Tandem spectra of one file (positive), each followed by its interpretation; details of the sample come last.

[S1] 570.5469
m_z 81.0701; I 0.12; annotation C6H9+ / m_z 82.0653; I 0.03 / m_z 83.0858; I 0.07; annotation C6H11+ / m_z 93.0698; I 0.02 / m_z 95.0855; I 0.14; annotation C7H11+ / m_z 97.1012; I 0.07; annotation C7H13+ / m_z 109.1012; I 0.07; annotation C8H13+ / m_z 111.1170; I 0.03 / m_z 121.1010; I 0.02 / m_z 123.1168; I 0.04 /
m_z 135.1168; I 0.02 / m_z 233.2260; I 0.02 / m_z 252.2693; I 0.04; annotation C17H34N+ / m_z 254.2842; I 0.06; annotation C17H36N+ / m_z 264.2686; I 0.62; annotation C18H34N+ / m_z 266.2842; I 0.25; annotation C18H36N+ / m_z 268.2632; I 0.08; annotation C17H34NO+ / m_z 282.2790; I 0.07; annotation C18H36NO+ / m_z 284.2946; I 0.40; annotation C18H38NO+ / m_z 286.2742; I 0.03 /
m_z 298.3101; I 0.02 / m_z 302.3055; I 0.05; annotation C18H40NO2+ / m_z 308.2949; I 0.02 / m_z 326.3052; I 0.05; annotation C20H40NO2+ / m_z 516.5145; I 0.02 / m_z 534.5245; I 0.23; annotation C35H68NO2+ (2 H2O lost) / m_z 552.5352; I 1.00; annotation C35H70NO3+ (H2O lost) / m_z 570.5432; I 0.13; annotation C35H72NO4+ (precursor)
What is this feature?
C35H72NO4+; most likely C35H71NO4 as [M+H]+. No structure assigned. (p = 0.97). Retention 8.3 min.

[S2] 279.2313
m_z 79.0544; I 0.09; annotation C6H7+ / m_z 81.0701; I 0.98; annotation C6H9+ (C12H22O2 lost) / m_z 83.0856; I 0.07; annotation C6H11+ (C12H20O2 lost) / m_z 93.0700; I 0.14; annotation C7H9+ (C11H22O2 lost) / m_z 95.0856; I 1.00; annotation C7H11+ (C11H20O2 lost) / m_z 107.0855; I 0.12; annotation C8H11+ (C10H20O2 lost) / m_z 109.1012; I 0.37; annotation C8H13+ (C10H18O2 lost) / m_z 119.0855; I 0.05; annotation C9H11+ (C9H20O2 lost) / m_z 121.1011; I 0.14; annotation C9H13+ (C9H18O2 lost) / m_z 123.1168; I 0.23; annotation C9H15+ (C9H16O2 lost) /
m_z 131.0854; I 0.09; annotation C10H11+ (C8H20O2 lost) / m_z 133.1012; I 0.07; annotation C10H13+ (C8H18O2 lost) / m_z 135.1168; I 0.12; annotation C10H15+ (C8H16O2 lost) / m_z 137.1324; I 0.17; annotation C10H17+ (C8H14O2 lost) / m_z 147.1168; I 0.07; annotation C11H15+ (C7H16O2 lost) / m_z 149.1326; I 0.09; annotation C11H17+ (C7H14O2 lost) / m_z 151.1482; I 0.06; annotation C11H19+ (C7H12O2 lost) / m_z 159.1168; I 0.08 / m_z 163.1483; I 0.06; annotation C12H19+ (C6H12O2 lost) / m_z 173.1326; I 0.13 /
m_z 177.1279; I 0.06; annotation C12H17O+ (C6H14O lost) / m_z 187.1479; I 0.06 / m_z 195.1382; I 0.05; annotation C12H19O2+ (C6H12 lost) / m_z 209.1533; I 0.07; annotation C13H21O2+ (C5H10 lost) / m_z 219.0574; I 0.05 / m_z 243.2111; I 0.05; annotation C18H27+ (2 H2O lost) / m_z 261.2210; I 0.10; annotation C18H29O+ (H2O lost) / m_z 279.2316; I 0.50; annotation C18H31O2+ (precursor)
What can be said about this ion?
C18H30O2, seen as [M+H]+: FA 18:3. (fatty acid). Retention 7.2 min.

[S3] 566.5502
m_z 81.0700; I 0.08; annotation C6H9+ / m_z 83.0857; I 0.06; annotation C6H11+ / m_z 86.0964; I 0.01 / m_z 93.0700; I 0.01 / m_z 95.0856; I 0.11; annotation C7H11+ / m_z 97.1012; I 0.05; annotation C7H13+ / m_z 109.1012; I 0.06; annotation C8H13+ / m_z 111.1170; I 0.03 / m_z 121.1013; I 0.02 / m_z 123.1169; I 0.03 /
m_z 135.1167; I 0.02 / m_z 240.2694; I 0.01 / m_z 247.2427; I 0.01 / m_z 254.2842; I 0.03 / m_z 265.2526; I 0.02 / m_z 266.2842; I 0.28; annotation C18H36N+ / m_z 282.2794; I 0.04; annotation C18H36NO+ / m_z 284.2946; I 0.41; annotation C18H38NO+ / m_z 302.3051; I 0.09; annotation C18H40NO2+ / m_z 530.5296; I 0.07; annotation C36H68NO+ (2 H2O lost) /
m_z 548.5403; I 1.00; annotation C36H70NO2+ (H2O lost) / m_z 566.5543; I 0.06; annotation C36H72NO3+ (precursor)
Annotation?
C36H72NO3+; most likely C36H71NO3 as [M+H]+. No structure assigned. Class: Sphingolipids. (p = 0.98). Retention 8.9 min.

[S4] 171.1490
m_z 83.0855; I 0.10; annotation C6H11+ (C3H8N2O lost) / m_z 89.0709; I 0.68; annotation C3H9N2O+ (C6H10 lost) / m_z 100.1120; I 0.29; annotation C6H14N+ (C3H5NO lost) / m_z 112.0754; I 0.01 / m_z 128.1431; I 0.01 / m_z 129.1022; I 0.01 / m_z 147.9449; I 0.01 / m_z 147.9693; I 0.07 / m_z 171.1492; I 1.00; annotation C9H19N2O+ (precursor)
What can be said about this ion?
C9H19N2O+; most likely C9H18N2O as [M+H]+. No structure assigned. (p = 0.98). Retention 7.5 min.
Candidates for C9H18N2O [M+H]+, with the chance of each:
- 1-Cyclohexyl-3-ethylurea, CCNC(=O)NC1CCCCC1 24%
- 2-amino-N-cyclohexylpropanamide, CC(N)C(=O)NC1CCCCC1 7%
- something else 69%

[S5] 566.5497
m_z 81.0700; I 0.12; annotation C6H9+ / m_z 83.0857; I 0.08; annotation C6H11+ / m_z 86.0965; I 0.05; annotation C5H12N+ / m_z 93.0700; I 0.02 / m_z 95.0855; I 0.16; annotation C7H11+ / m_z 97.1012; I 0.07; annotation C7H13+ / m_z 109.1011; I 0.07; annotation C8H13+ / m_z 111.0804; I 0.01 / m_z 111.1168; I 0.03 / m_z 121.1011; I 0.02 /
m_z 123.1169; I 0.04 / m_z 247.2417; I 0.01 / m_z 254.2840; I 0.04; annotation C17H36N+ / m_z 266.2841; I 0.34; annotation C18H36N+ / m_z 282.2779; I 0.05; annotation C18H36NO+ / m_z 284.2944; I 0.52; annotation C18H38NO+ / m_z 302.3055; I 0.07; annotation C18H40NO2+ / m_z 342.3565; I 0.01 / m_z 530.5279; I 0.07; annotation C36H68NO+ (2 H2O lost) / m_z 548.5400; I 1.00; annotation C36H70NO2+ (H2O lost)
Annotation?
C36H72NO3+; most likely C36H71NO3 as [M+H]+. No structure assigned. Class: Sphingolipids. (p = 0.98). Retention 8.8 min.

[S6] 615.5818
m_z 81.0701; I 0.07; annotation C6H9+ / m_z 83.0855; I 0.02 / m_z 89.1074; I 0.02 / m_z 93.0700; I 0.02 / m_z 95.0854; I 0.07; annotation C7H11+ / m_z 97.1012; I 0.02 / m_z 107.0858; I 0.01 / m_z 109.1013; I 0.05; annotation C8H13+ / m_z 121.1010; I 0.02 / m_z 123.1168; I 0.02 /
m_z 133.1008; I 0.01 / m_z 135.1168; I 0.02 / m_z 284.7101; I 0.01 / m_z 310.3099; I 0.04 / m_z 327.3372; I 0.01 / m_z 333.3260; I 0.05; annotation C22H41N2+ / m_z 334.3102; I 0.89; annotation C22H40NO+ / m_z 335.3435; I 0.07; annotation C22H43N2+ / m_z 336.3259; I 1.00; annotation C22H42NO+ / m_z 351.3372; I 0.89; annotation C22H43N2O+ /
m_z 353.3527; I 0.83; annotation C22H45N2O+ / m_z 377.3524; I 0.01 / m_z 615.5827; I 0.97; annotation C40H75N2O2+ (precursor)
What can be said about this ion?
C40H75N2O2+; most likely C40H74N2O2 as [M+H]+. No structure assigned. Class: Fatty Acyls. (p = 0.95). Retention 8.6 min.
Candidates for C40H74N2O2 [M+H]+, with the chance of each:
- CCCCCC=CCC=CCCCCCCCC(=O)NCCCCNC(=O)CCCCCCCC=CCCCCCCCC (in silico) 18%
- CCCCCC=CCC=CCCCCCCCC(=O)NCC(C)CNC(=O)CCCCCCCC=CCCCCCCCC (in silico) 5%
- something else 77%

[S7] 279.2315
m_z 79.0543; I 0.07; annotation C6H7+ / m_z 81.0700; I 1.00; annotation C6H9+ (C12H22O2 lost) / m_z 83.0857; I 0.07; annotation C6H11+ (C12H20O2 lost) / m_z 85.1012; I 0.06 / m_z 93.0698; I 0.10; annotation C7H9+ (C11H22O2 lost) / m_z 95.0855; I 0.92; annotation C7H11+ (C11H20O2 lost) / m_z 107.0855; I 0.10; annotation C8H11+ (C10H20O2 lost) / m_z 109.1011; I 0.36; annotation C8H13+ (C10H18O2 lost) / m_z 113.0958; I 0.07 / m_z 121.1011; I 0.14; annotation C9H13+ (C9H18O2 lost) /
m_z 123.1167; I 0.22; annotation C9H15+ (C9H16O2 lost) / m_z 131.0852; I 0.06; annotation C10H11+ (C8H20O2 lost) / m_z 133.1009; I 0.08; annotation C10H13+ (C8H18O2 lost) / m_z 135.1170; I 0.11; annotation C10H15+ (C8H16O2 lost) / m_z 137.1324; I 0.21; annotation C10H17+ (C8H14O2 lost) / m_z 147.1163; I 0.06; annotation C11H15+ (C7H16O2 lost) / m_z 149.0236; I 0.13 / m_z 149.1325; I 0.09; annotation C11H17+ (C7H14O2 lost) / m_z 151.1480; I 0.07; annotation C11H19+ (C7H12O2 lost) / m_z 159.1172; I 0.07 /
m_z 173.1325; I 0.15 / m_z 177.1275; I 0.05; annotation C12H17O+ (C6H14O lost) / m_z 187.1487; I 0.05 / m_z 195.1381; I 0.07; annotation C12H19O2+ (C6H12 lost) / m_z 219.0570; I 0.14 / m_z 243.2107; I 0.06 / m_z 261.2209; I 0.09; annotation C18H29O+ (H2O lost) / m_z 279.2316; I 0.56; annotation C18H31O2+ (precursor)
Identity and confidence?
[M+H]+ of FA 18:3, C18H30O2; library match, given at the level the spectrum supports. (fatty acid). Retention 7.0 min.

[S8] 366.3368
m_z 84.0809; I 1.00; annotation C5H10N+ / m_z 85.0648; I 0.03 / m_z 102.0913; I 0.04; annotation C5H12NO+ / m_z 130.0652; I 0.53 / m_z 144.0806; I 0.02 / m_z 170.0965; I 0.03 / m_z 184.1122; I 0.01 / m_z 348.3268; I 0.01
What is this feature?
C23H44NO2+; most likely C23H43NO2 as [M+H]+. No structure assigned. (p = 0.91). Retention 6.9 min.
Candidates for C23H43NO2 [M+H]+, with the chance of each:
- CCCCCCCCC=CCCCCCCCC(=O)NCCCC(C)=O (in silico) 20%
- CCCCCCCCC=CCCCCCCCC(=O)NCCCCC=O (in silico) 3%
- something else 77%

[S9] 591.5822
m_z 81.0700; I 0.03 / m_z 83.0858; I 0.02 / m_z 86.0965; I 1.00; annotation C5H12N+ / m_z 95.0856; I 0.03 / m_z 97.1014; I 0.02 / m_z 103.1230; I 0.08; annotation C5H15N2+ / m_z 109.1017; I 0.01 / m_z 264.2681; I 0.06; annotation C18H34N+ / m_z 265.2724; I 0.04 / m_z 294.2797; I 0.02 /
m_z 310.3097; I 0.23; annotation C20H40NO+ / m_z 327.3368; I 0.52; annotation C20H43N2O+ / m_z 341.3533; I 0.02 / m_z 350.3419; I 0.20; annotation C23H44NO+ / m_z 353.3547; I 0.02 / m_z 367.3682; I 0.45; annotation C23H47N2O+ / m_z 591.5823; I 0.48; annotation C38H75N2O2+ (precursor)
Annotation?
C38H75N2O2+; most likely C38H74N2O2 as [M+H]+. No structure assigned. Class: Fatty Acyls. (p = 0.94). Retention 8.8 min.

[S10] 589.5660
m_z 81.0700; I 0.04; annotation C6H9+ / m_z 83.0856; I 0.04; annotation C6H11+ / m_z 91.9253; I 0.03 / m_z 95.0859; I 0.06; annotation C7H11+ / m_z 102.8597; I 0.02 / m_z 107.0741; I 0.03 / m_z 109.1013; I 0.04; annotation C8H13+ / m_z 123.1174; I 0.04 / m_z 135.1157; I 0.03 / m_z 186.8445; I 0.03 /
m_z 188.1322; I 0.03 / m_z 308.2950; I 0.42; annotation C20H38NO+ / m_z 309.3237; I 0.04 / m_z 310.3098; I 0.93; annotation C20H40NO+ / m_z 325.3220; I 0.41; annotation C20H41N2O+ / m_z 327.3366; I 0.56; annotation C20H43N2O+ / m_z 334.3101; I 0.64; annotation C22H40NO+ / m_z 336.3258; I 0.47; annotation C22H42NO+ / m_z 351.3375; I 0.63; annotation C22H43N2O+ / m_z 353.3518; I 0.34; annotation C22H45N2O+ /
m_z 518.8723; I 0.03 / m_z 523.8970; I 0.03 / m_z 589.5668; I 1.00; annotation C38H73N2O2+ (precursor)
Which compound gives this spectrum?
C38H73N2O2+; most likely C38H72N2O2 as [M+H]+. No structure assigned. Class: Fatty Acyls. (p = 0.95). Retention 8.5 min.
Candidates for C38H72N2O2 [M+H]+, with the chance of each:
- CCCCCC=CCC=CCCCCCCCC(=O)NCCCCNC(=O)CCCCCCCCCCCCCCC (in silico) 19%
- something else 81%

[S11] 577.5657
m_z 76.9148; I 0.01 / m_z 81.0699; I 0.02 / m_z 83.0857; I 0.02 / m_z 86.0964; I 0.03 / m_z 89.1073; I 0.01 / m_z 95.0854; I 0.03 / m_z 97.1011; I 0.02 / m_z 109.1014; I 0.02 / m_z 111.1165; I 0.02 / m_z 135.1167; I 0.02 /
m_z 295.3101; I 0.03 / m_z 296.2943; I 1.00; annotation C19H38NO+ / m_z 310.3095; I 0.03 / m_z 313.3208; I 0.64; annotation C19H41N2O+ / m_z 322.3105; I 0.05; annotation C21H40NO+ / m_z 327.3369; I 0.03 / m_z 335.3402; I 0.02 / m_z 336.3260; I 0.89; annotation C22H42NO+ / m_z 339.3375; I 0.06; annotation C21H43N2O+ / m_z 353.3530; I 0.62; annotation C22H45N2O+ /
m_z 385.4319; I 0.01 / m_z 577.5668; I 0.82; annotation C37H73N2O2+ (precursor)
Annotation?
The ion is C37H73N2O2+. Class: Fatty Acyls. (p = 0.97). Retention 8.7 min.

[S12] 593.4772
m_z 79.0544; I 0.16; annotation C6H7+ / m_z 81.0700; I 1.00; annotation C6H9+ / m_z 83.0856; I 0.24; annotation C6H11+ / m_z 93.0698; I 0.32; annotation C7H9+ / m_z 95.0855; I 0.92; annotation C7H11+ / m_z 97.1011; I 0.21; annotation C7H13+ / m_z 105.0699; I 0.20; annotation C8H9+ / m_z 107.0854; I 0.27; annotation C8H11+ / m_z 109.1012; I 0.41; annotation C8H13+ / m_z 119.0856; I 0.23; annotation C9H11+ /
m_z 121.1011; I 0.40; annotation C9H13+ / m_z 123.1167; I 0.36; annotation C9H15+ / m_z 131.0854; I 0.22; annotation C10H11+ / m_z 133.1012; I 0.22; annotation C10H13+ / m_z 135.1168; I 0.26; annotation C10H15+ / m_z 137.1325; I 0.22; annotation C10H17+ / m_z 139.1117; I 0.22; annotation C9H15O+ / m_z 145.1011; I 0.18; annotation C11H13+ / m_z 147.1167; I 0.21; annotation C11H15+ / m_z 149.1324; I 0.20; annotation C11H17+ /
m_z 161.1326; I 0.17; annotation C12H17+ / m_z 173.1325; I 0.18; annotation C13H17+ / m_z 277.2159; I 0.18; annotation C18H29O2+ / m_z 279.2314; I 0.47; annotation C18H31O2+ / m_z 363.3256; I 0.15; annotation C24H43O2+ / m_z 389.3411; I 0.17; annotation C26H45O2+ / m_z 557.4565; I 0.53; annotation C36H61O4+ (2 H2O lost) / m_z 575.4680; I 0.29; annotation C36H63O5+ (H2O lost)
Which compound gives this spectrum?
Best ion formula, uncertain: C36H65O6+. (p = 0.78). Retention 6.9 min.

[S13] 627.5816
m_z 81.0701; I 0.04; annotation C6H9+ / m_z 84.0809; I 0.03 / m_z 86.0965; I 1.00; annotation C5H12N+ / m_z 95.0856; I 0.04; annotation C7H11+ / m_z 103.1229; I 0.09; annotation C5H15N2+ / m_z 109.1012; I 0.03 / m_z 123.1166; I 0.01 / m_z 348.3259; I 0.21; annotation C23H42NO+ / m_z 365.3526; I 0.80; annotation C23H45N2O+ / m_z 627.5823; I 0.29; annotation C41H75N2O2+ (precursor)
Which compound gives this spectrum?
C41H75N2O2+; most likely C41H74N2O2 as [M+H]+. No structure assigned. (p = 0.94). Retention 8.1 min.
Candidates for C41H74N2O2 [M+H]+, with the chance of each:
- CCCCCC=CCC=CCCCCCCCC(=O)NCCCCCNC(=O)CCCCCCCC=CCC=CCCCCC (in silico) 14%
- something else 86%

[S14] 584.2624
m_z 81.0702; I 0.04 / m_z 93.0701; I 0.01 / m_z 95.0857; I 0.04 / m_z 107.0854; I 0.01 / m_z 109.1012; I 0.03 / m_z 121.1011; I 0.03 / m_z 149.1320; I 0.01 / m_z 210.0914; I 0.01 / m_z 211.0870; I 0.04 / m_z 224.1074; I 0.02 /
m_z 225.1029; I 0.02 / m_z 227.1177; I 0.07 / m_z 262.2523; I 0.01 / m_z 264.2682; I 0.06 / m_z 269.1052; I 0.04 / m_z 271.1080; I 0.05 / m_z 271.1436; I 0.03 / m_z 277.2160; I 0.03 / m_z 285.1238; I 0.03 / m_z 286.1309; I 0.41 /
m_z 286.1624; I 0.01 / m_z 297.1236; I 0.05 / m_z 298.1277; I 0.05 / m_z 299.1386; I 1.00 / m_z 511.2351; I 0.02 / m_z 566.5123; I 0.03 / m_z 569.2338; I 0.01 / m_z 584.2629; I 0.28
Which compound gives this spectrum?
No confident match or formula. Retention 7.1 min.

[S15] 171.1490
m_z 83.0856; I 0.10; annotation C6H11+ (C3H8N2O lost) / m_z 84.0806; I 0.01 / m_z 89.0710; I 0.58; annotation C3H9N2O+ (C6H10 lost) / m_z 90.9477; I 0.01 / m_z 100.1120; I 0.27; annotation C6H14N+ (C3H5NO lost) / m_z 112.0756; I 0.01 / m_z 126.0545; I 0.01 / m_z 128.1426; I 0.01 / m_z 147.9456; I 0.01 / m_z 147.9693; I 0.04 /
m_z 171.1492; I 1.00; annotation C9H19N2O+ (precursor)
Identity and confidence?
C9H19N2O+; most likely C9H18N2O as [M+H]+. No structure assigned. (p = 0.98). Retention 7.4 min.
Candidates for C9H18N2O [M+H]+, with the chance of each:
- 1-Cyclohexyl-3-ethylurea, CCNC(=O)NC1CCCCC1 24%
- 2-amino-N-cyclohexylpropanamide, CC(N)C(=O)NC1CCCCC1 7%
- something else 69%

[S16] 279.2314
m_z 79.0544; I 0.12; annotation C6H7+ / m_z 81.0700; I 0.94; annotation C6H9+ (C12H22O2 lost) / m_z 83.0855; I 0.09; annotation C6H11+ (C12H20O2 lost) / m_z 85.1012; I 0.07 / m_z 91.0541; I 0.07 / m_z 93.0699; I 0.14; annotation C7H9+ (C11H22O2 lost) / m_z 95.0855; I 1.00; annotation C7H11+ (C11H20O2 lost) / m_z 107.0856; I 0.14; annotation C8H11+ (C10H20O2 lost) / m_z 109.1011; I 0.41; annotation C8H13+ (C10H18O2 lost) / m_z 113.0964; I 0.12 /
m_z 119.0854; I 0.07; annotation C9H11+ (C9H20O2 lost) / m_z 121.1012; I 0.15; annotation C9H13+ (C9H18O2 lost) / m_z 123.1167; I 0.22; annotation C9H15+ (C9H16O2 lost) / m_z 131.0855; I 0.07; annotation C10H11+ (C8H20O2 lost) / m_z 133.1012; I 0.07; annotation C10H13+ (C8H18O2 lost) / m_z 135.1167; I 0.17; annotation C10H15+ (C8H16O2 lost) / m_z 137.1323; I 0.19; annotation C10H17+ (C8H14O2 lost) / m_z 147.1171; I 0.07; annotation C11H15+ (C7H16O2 lost) / m_z 149.0235; I 0.08 / m_z 149.1327; I 0.10; annotation C11H17+ (C7H14O2 lost) /
m_z 151.1478; I 0.07; annotation C11H19+ (C7H12O2 lost) / m_z 163.1478; I 0.07; annotation C12H19+ (C6H12O2 lost) / m_z 173.1328; I 0.12 / m_z 209.1539; I 0.07; annotation C13H21O2+ (C5H10 lost) / m_z 219.0572; I 0.12 / m_z 243.2105; I 0.06 / m_z 261.2213; I 0.09; annotation C18H29O+ (H2O lost) / m_z 279.2317; I 0.70; annotation C18H31O2+ (precursor)
Best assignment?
C18H30O2, seen as [M+H]+: FA 18:3. The chain is known only by its carbons and double bonds. Class: fatty acid. Retention 7.3 min.

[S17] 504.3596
m_z 263.0829; I 0.15; annotation C14H16O3P+ / m_z 319.1133; I 0.01 / m_z 319.1455; I 0.36; annotation C18H24O3P+ (C12H27N lost) / m_z 375.2086; I 1.00; annotation C22H32O3P+ (C8H19N lost) / m_z 431.2712; I 0.54; annotation C26H40O3P+ (C4H11N lost) / m_z 487.3337; I 0.39; annotation C30H48O3P+ (NH3 lost)
Annotation?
The ion is C30H51NO3P+. Another ion of the same compound would help confirm this. (p = 0.90). Retention 7.5 min.

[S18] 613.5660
m_z 79.0541; I 0.02 / m_z 81.0700; I 0.07; annotation C6H9+ / m_z 83.0854; I 0.02 / m_z 86.0964; I 0.03 / m_z 89.1072; I 0.05; annotation C4H13N2+ / m_z 93.0696; I 0.02 / m_z 95.0855; I 0.08; annotation C7H11+ / m_z 97.1009; I 0.02 / m_z 107.0855; I 0.03 / m_z 109.1012; I 0.06; annotation C8H13+ /
m_z 121.1010; I 0.03 / m_z 133.1009; I 0.03 / m_z 135.1164; I 0.03 / m_z 149.1323; I 0.02 / m_z 282.2770; I 0.03 / m_z 308.2941; I 0.02 / m_z 325.3209; I 0.02 / m_z 327.3373; I 0.02 / m_z 331.3102; I 0.02 / m_z 332.2948; I 0.27; annotation C22H38NO+ /
m_z 333.3261; I 0.07; annotation C22H41N2+ / m_z 334.3102; I 1.00; annotation C22H40NO+ / m_z 336.3260; I 0.34; annotation C22H42NO+ / m_z 349.3214; I 0.24; annotation C22H41N2O+ / m_z 351.3371; I 0.89; annotation C22H43N2O+ / m_z 353.3528; I 0.27; annotation C22H45N2O+ / m_z 595.5569; I 0.02 / m_z 613.5669; I 0.63; annotation C40H73N2O2+ (precursor)
Annotation?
C40H73N2O2+; most likely C40H72N2O2 as [M+H]+. No structure assigned. (p = 0.93). Retention 8.2 min.
Candidates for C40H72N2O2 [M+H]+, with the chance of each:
- CCCCCC=CCC=CCCCCCCCC(=O)NCCCCNC(=O)CCCCCCCC=CCC=CCCCCC 46%
- CCCCCC=CCC=CCCCCCCCC(=O)NCC(C)CNC(=O)CCCCCCCC=CCC=CCCCCC 29%
- something else 25%

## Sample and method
Sample origin: Homo sapiens
Mass spectrometer: Q Exactive
Method: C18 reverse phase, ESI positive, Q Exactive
Extract: methanol-water (1:1)
Clinical group: no disease reported
Material: tooth powder
Project: phase2 1000 teeth
